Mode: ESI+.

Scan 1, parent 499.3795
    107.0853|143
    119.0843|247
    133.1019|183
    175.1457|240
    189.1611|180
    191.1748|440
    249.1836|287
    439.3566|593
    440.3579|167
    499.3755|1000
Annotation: The ion is C32H51O4+. Estimated probability 0.93. Eluted at 454 s.

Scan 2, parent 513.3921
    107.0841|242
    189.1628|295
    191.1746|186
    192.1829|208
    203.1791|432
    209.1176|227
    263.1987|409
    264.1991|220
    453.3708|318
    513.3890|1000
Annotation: Fragment formulas: 453.3708 C31H49O2+, 263.1987 C17H27O2+, 209.1176 C12H17O3+, 203.1791 C15H23+, 189.1628 C14H21+, 107.0841 C8H11+. The ion is C33H53O4+. Estimated probability 0.93. Eluted at 547 s.
Possible structures for C33H52O4 [M+H]+ (probability): COC(=O)C12CCC(C)C(C)C1C1=CCC3C4(C)CCC(OC(C)=O)C(C)(C)C4CCC3(C)C1(C)CC2: 0.15 | COC(=O)C12CCC(C)(C)CC1C1=CCC3C4(C)CCC(OC(C)=O)C(C)(C)C4CCC3(C)C1(C)CC2: 0.14 | COC(=O)C12CCC(C)(C)CC1C1=CCC3C4(C)CCC5(OCCO5)C(C)(C)C4CCC3(C)C1(C)CC2: 0.03 | not listed: 0.68

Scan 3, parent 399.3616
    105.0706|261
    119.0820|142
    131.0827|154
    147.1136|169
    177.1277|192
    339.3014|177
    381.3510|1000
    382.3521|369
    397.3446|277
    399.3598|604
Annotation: Fragments: 381.3510 C28H45+, 105.0706 C8H9+. The ion is C28H47O+. Class: Steroids and steroid derivatives. Estimated probability 0.91. Eluted at 493 s.
Possible structures for C28H46O [M+H]+ (probability): Dihydrotachysterol, CC1CCC(O)CC1=CC=C1CCCC2(C)C1CCC2C(C)C=CC(C)C(C)C: 0.30 | Brassicasterol, CC(C)C(C)C=CC(C)C1CCC2C3CC=C4CC(O)CCC4(C)C3CCC12C: 0.12 | campesta-7,22E-dien-3beta-ol, CC(C)C(C)C=CC(C)C1CCC2C3=CCC4CC(O)CCC4(C)C3CCC21C: 0.10 | CC(C)C(C)C=CC(C)C1CCC2C3CC=C4CCCC(O)C4(C)C3CCC12C: 0.03 | not listed: 0.45

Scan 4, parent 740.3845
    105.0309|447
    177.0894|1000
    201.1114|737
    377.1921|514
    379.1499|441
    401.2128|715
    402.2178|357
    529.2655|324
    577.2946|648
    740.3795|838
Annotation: Peaks explained: 577.2946 C31H45O10+, 529.2655 C26H41O11+, 201.1114 C10H17O4+, 177.0894 C11H13O2+. The ion is C37H58NO14+. Estimated probability 0.92. Eluted at 384 s.

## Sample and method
Source: Homo sapiens
Acquired on: maXis
Material: skin swab
Title: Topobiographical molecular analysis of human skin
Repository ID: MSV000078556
